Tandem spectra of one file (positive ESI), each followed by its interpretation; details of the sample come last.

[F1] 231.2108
strong (>30%): 231.2108 [precursor] 161.1329 [C12H17+ (loss of C5H10)]
medium (5-30%): 185.1330 175.1479 [C13H19+ (loss of C4H8)] 173.1312 173.0375 171.1171 157.1017 149.1320 [C11H17+ (loss of C6H10)] 147.1168 [C11H15+ (loss of C6H12)] 143.0858 137.1319 [C10H17+ (loss of C7H10)] 135.1167 [C10H15+ (loss of C7H12)] 133.1012 [C10H13+ (loss of C7H14)] 123.1167 [C9H15+] 121.1011 [C9H13+] 119.0853 [C9H11+] 109.1012 [C8H13+] 107.0856 [C8H11+] 97.1014 [C7H13+] 95.0856 [C7H11+] 93.0699 [C7H9+] 91.0538 [C7H7+] 81.0700 [C6H9+] 69.0702 [C5H9+] 67.0548 [C5H7+]
weak (<5%): 110.9841 83.0857 [C6H11+]
Composition C17H27+; not identified further. Elutes at 7.7 min.

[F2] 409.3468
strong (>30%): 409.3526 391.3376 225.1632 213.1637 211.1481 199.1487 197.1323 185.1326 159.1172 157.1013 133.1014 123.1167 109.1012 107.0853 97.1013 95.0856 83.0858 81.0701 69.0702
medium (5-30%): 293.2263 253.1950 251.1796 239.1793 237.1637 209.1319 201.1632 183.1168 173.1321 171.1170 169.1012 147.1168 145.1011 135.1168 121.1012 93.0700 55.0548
Unassigned. Elutes at 7.7 min.

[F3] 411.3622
strong (>30%): 203.1795 [C15H23+] 189.1637 [C14H21+] 177.1638 [C13H21+] 163.1481 [C12H19+] 149.1325 [C11H17+] 135.1170 [C10H15+] 121.1012 [C9H13+] 109.1012 [C8H13+] 107.0855 [C8H11+] 95.0855 [C7H11+] 81.0701 [C6H9+]
medium (5-30%): 393.3555 297.2576 231.2111 [C17H27+] 217.1946 [C16H25+] 205.0448 201.1631 [C15H21+] 191.1793 [C14H23+] 187.1481 [C14H19+] 179.1429 175.1482 [C13H19+] 173.1327 [C13H17+] 161.1326 [C12H17+] 159.1170 [C12H15+] 147.1170 [C11H15+] 145.1011 [C11H13+] 137.1325 [C10H17+] 133.1012 [C10H13+] 123.1168 [C9H15+] 119.0855 [C9H11+] 105.0699 [C8H9+] 97.1009 [C7H13+] 93.0699 [C7H9+] 83.0857 [C6H11+] 69.0702 [C5H9+] 67.0546 [C5H7+]
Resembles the [M+H-H2O]+ spectrum of Katonic acid methyl ester (COC(=O)C1(C)CCC2(C)CCC3(C)C(=CCC4C5(C)CCC(O)C(C)(C)C5CCC43C)C2C1, m/z 453.3727); the precursor differs by -C2H2O. That gives C29H47O+. Elutes at 7.7 min.

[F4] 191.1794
strong (>30%): 191.1794 [precursor] 135.1168 [C10H15+ (loss of C4H8)] 121.1012 [C9H13+ (loss of C5H10)] 95.0855 [C7H11+ (loss of C7H12)]
medium (5-30%): 149.1324 [C11H17+ (loss of C3H6)] 109.1012 [C8H13+ (loss of C6H10)] 107.0855 [C8H11+ (loss of C6H12)] 97.1011 [C7H13+ (loss of C7H10)] 93.0699 [C7H9+ (loss of C7H14)] 83.0856 [C6H11+] 81.0701 [C6H9+] 69.0702 [C5H9+]
weak (<5%): 163.1485 [C12H19+ (loss of C2H4)] 123.1168 [C9H15+ (loss of C5H8)] 111.1167 79.0543 [C6H7+] 67.0545 [C5H7+] 57.0704 [C4H9+] 55.0547 [C4H7+]
Composition C14H23+; not identified further. Elutes at 7.7 min.

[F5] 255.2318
strong (>30%): 237.2215 [C16H29O+ (loss of H2O)] 219.2105 [C16H27+ (loss of 2 H2O)] 163.1477 149.1323 135.1166 [C10H15+] 121.1012 [C9H13+] 109.1011 [C8H13+] 97.1013 [C7H13+] 95.0855 [C7H11+] 93.0699 [C7H9+] 85.1013 [C6H13+] 83.0856 [C6H11+] 81.0700 [C6H9+] 71.0859 [C5H11+] 69.0702 [C5H9+] 57.0704 [C4H9+] 55.0547 [C4H7+]
medium (5-30%): 177.1641 [C13H21+ (loss of C3H10O2)] 167.1427 [C11H19O+ (loss of C5H12O)] 155.1428 [C10H19O+] 153.1272 [C10H17O+] 141.1271 [C9H17O+] 139.1117 [C9H15O+] 137.1326 [C10H17+] 127.1117 [C8H15O+] 125.0964 [C8H13O+] 123.1169 [C9H15+] 113.0963 [C7H13O+] 111.1168 [C8H15+] 111.0805 [C7H11O+] 107.0855 [C8H11+] 99.0803 [C6H11O+] 97.0650 [C6H9O+] 85.0651 [C5H9O+] 67.0546 [C5H7+] 57.0340 [C3H5O+]
Composition C16H31O2+; not identified further. Elutes at 7.7 min.

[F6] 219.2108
strong (>30%): 219.2108 [precursor] 163.1481 [C12H19+ (loss of C4H8)] 149.1325 [C11H17+ (loss of C5H10)] 135.1168 [C10H15+ (loss of C6H12)] 121.1012 [C9H13+ (loss of C7H14)] 107.0856 [C8H11+] 93.0699 [C7H9+]
medium (5-30%): 177.1636 [C13H21+ (loss of C3H6)] 137.1325 [C10H17+ (loss of C6H10)] 123.1169 [C9H15+ (loss of C7H12)] 109.1012 [C8H13+] 95.0855 [C7H11+] 83.0856 [C6H11+] 81.0700 [C6H9+] 79.0545 [C6H7+] 69.0702 [C5H9+] 67.0546 [C5H7+] 57.0704 [C4H9+] 55.0547 [C4H7+]
weak (<5%): 201.1635 191.1794 [C14H23+ (loss of C2H4)] 161.1326 159.1172 151.1480 [C11H19+ (loss of C5H8)] 105.0705 97.1012 [C7H13+] 91.0540 71.0857 [C5H11+]
Composition C16H27+; not identified further. Elutes at 7.8 min.

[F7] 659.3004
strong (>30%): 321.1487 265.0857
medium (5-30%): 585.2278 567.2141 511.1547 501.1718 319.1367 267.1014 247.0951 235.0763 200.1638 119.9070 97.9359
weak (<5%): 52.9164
Unassigned. Elutes at 7.8 min.

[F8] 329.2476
strong (>30%): 329.2475 [precursor]
medium (5-30%): 311.2368 [C22H31O+ (loss of H2O)] 293.2266 [C22H29+ (loss of 2 H2O)] 269.2266 [C20H29+ (loss of C2H4O2)] 215.1796 [C16H23+] 207.1379 [C13H19O2+] 201.1635 [C15H21+] 193.1217 [C12H17O2+] 187.1483 [C14H19+] 185.1325 [C14H17+] 175.1480 [C13H19+] 173.1323 [C13H17+] 163.1480 [C12H19+] 161.1325 [C12H17+] 159.1168 [C12H15+] 149.1324 [C11H17+] 147.1168 [C11H15+] 145.1012 [C11H13+] 135.1168 [C10H15+] 133.1012 [C10H13+] 131.0855 [C10H11+] 123.1168 [C9H15+] 121.1011 [C9H13+] 119.0856 [C9H11+] 117.0699 [C9H9+] 109.1011 [C8H13+] 107.0855 [C8H11+] 105.0698 [C8H9+] 95.0855 [C7H11+] 93.0699 [C7H9+] 91.0542 [C7H7+] 81.0700 [C6H9+] 79.0544 [C6H7+] 67.0545 [C5H7+]
weak (<5%): 247.1695 [C16H23O2+ (loss of C6H10)] 171.1171 [C13H15+]
Composition C22H33O2+; not identified further. Elutes at 7.8 min.

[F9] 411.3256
strong (>30%): 121.0646 [C8H9O+] 95.0855 [C7H11+] 81.0700 [C6H9+] 69.0702 [C5H9+]
medium (5-30%): 393.3151 [C28H41O+ (loss of H2O)] 267.1754 203.1796 [C15H23+] 191.1072 [C12H15O2+] 187.1480 [C14H19+] 185.1320 [C14H17+] 173.1315 [C13H17+] 173.0964 [C12H13O+] 163.1480 [C12H19+] 161.1326 [C12H17+] 159.1172 [C12H15+] 157.1007 [C12H13+] 149.1329 [C11H17+] 147.1168 [C11H15+] 145.1009 [C11H13+] 135.1171 [C10H15+] 133.1010 [C10H13+] 131.0855 [C10H11+] 125.1322 [C9H17+] 123.1167 [C9H15+] 121.1012 [C9H13+] 119.0857 [C9H11+] 109.1014 [C8H13+] 107.0855 [C8H11+] 105.0699 [C8H9+] 97.1012 [C7H13+] 93.0699 [C7H9+] 83.0857 [C6H11+] 71.0860 [C5H11+] 67.0545 [C5H7+] 57.0704 [C4H9+] 55.0548 [C4H7+]
Composition C28H43O2+; not identified further. Elutes at 7.8 min.
Possible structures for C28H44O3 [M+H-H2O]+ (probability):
  Ergosterol peroxide, CC(C)C(C)C=CC(C)C1CCC2C1(C)CCC1C23C=CC2(CC(O)CCC12C)OO3 (22%)
  other (78%)

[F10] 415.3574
strong (>30%): 163.1481 [C12H19+] 149.1325 [C11H17+] 121.1013 [C9H13+] 119.0856 [C9H11+] 109.1012 [C8H13+] 95.0855 [C7H11+]
medium (5-30%): 397.3469 [C28H45O+ (loss of H2O)] 303.2320 [C20H31O2+] 287.2730 [C21H35+] 231.2104 [C17H27+] 217.1942 [C16H25+] 215.1785 [C16H23+] 213.1628 [C16H21+] 205.1958 [C15H25+] 203.1808 191.1791 [C14H23+] 189.1630 [C14H21+] 187.1483 [C14H19+] 177.1644 [C13H21+] 175.1481 [C13H19+] 173.1317 [C13H17+] 161.1324 [C12H17+] 147.1167 [C11H15+] 141.0911 [C8H13O2+] 137.1325 [C10H17+] 135.1169 [C10H15+] 133.1009 [C10H13+] 125.0960 [C8H13O+] 123.1166 [C9H15+] 107.0856 [C8H11+] 99.0440 [C5H7O2+] 97.1010 [C7H13+] 93.0699 [C7H9+] 83.0859 [C6H11+] 81.0700 [C6H9+] 69.0702 [C5H9+]
Composition C28H47O2+; not identified further. Elutes at 7.9 min.

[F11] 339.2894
strong (>30%): 339.2912 [precursor] 109.1014 [C8H13+] 97.1013 [C7H13+] 95.0857 [C7H11+] 83.0856 [C6H11+] 81.0701 [C6H9+] 69.0702 [C5H9+] 57.0704 [C4H9+] 55.0548 [C4H7+]
medium (5-30%): 296.1391 283.0954 265.2521 [C18H33O+ (loss of C3H6O2)] 265.0870 247.2418 [C18H31+ (loss of C3H8O3)] 240.8629 186.8207 173.0474 149.1326 [C11H17+] 139.1131 135.1169 [C10H15+] 123.1169 [C9H15+] 121.1010 [C9H13+] 109.1073 107.0854 [C8H11+] 97.0650 [C6H9O+] 93.0701 [C7H9+] 85.9160 85.1013 [C6H13+] 71.0857 [C5H11+] 71.0498 [C4H7O+] 67.0546 [C5H7+] 57.0339 [C3H5O+]
Likely formula C21H40O4 ([M+H-H2O]+, ion C21H39O3+). Elutes at 7.9 min.

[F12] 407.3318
strong (>30%): 407.3306 [precursor] 203.1795 [C15H23+] 201.1638 [C15H21+] 191.1787 [C14H23+] 177.1641 [C13H21+] 145.1014 [C11H13+] 135.1167 [C10H15+] 133.1012 [C10H13+] 121.1011 [C9H13+] 109.1012 [C8H13+] 107.0855 [C8H11+] 95.0854 [C7H11+]
medium (5-30%): 389.3199 [C29H41+ (loss of H2O)] 217.1590 [C15H21O+] 215.1799 [C16H23+] 203.1426 [C14H19O+] 199.1484 [C15H19+] 189.1639 [C14H21+] 187.1481 [C14H19+] 175.1482 [C13H19+] 173.1327 [C13H17+] 163.1479 [C12H19+] 161.1326 [C12H17+] 159.1171 [C12H15+] 157.1016 [C12H13+] 149.1322 [C11H17+] 147.1171 [C11H15+] 135.0803 [C9H11O+] 123.1168 [C9H15+] 123.0804 [C8H11O+] 121.0651 [C8H9O+] 119.0856 [C9H11+] 105.0699 [C8H9+] 83.0856 [C6H11+] 81.0701 [C6H9+] 69.0701 [C5H9+]
Composition C29H43O+; not identified further. Elutes at 7.9 min.

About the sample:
Source given for the study: environmental samples
Acquired on: Q Exactive
Method: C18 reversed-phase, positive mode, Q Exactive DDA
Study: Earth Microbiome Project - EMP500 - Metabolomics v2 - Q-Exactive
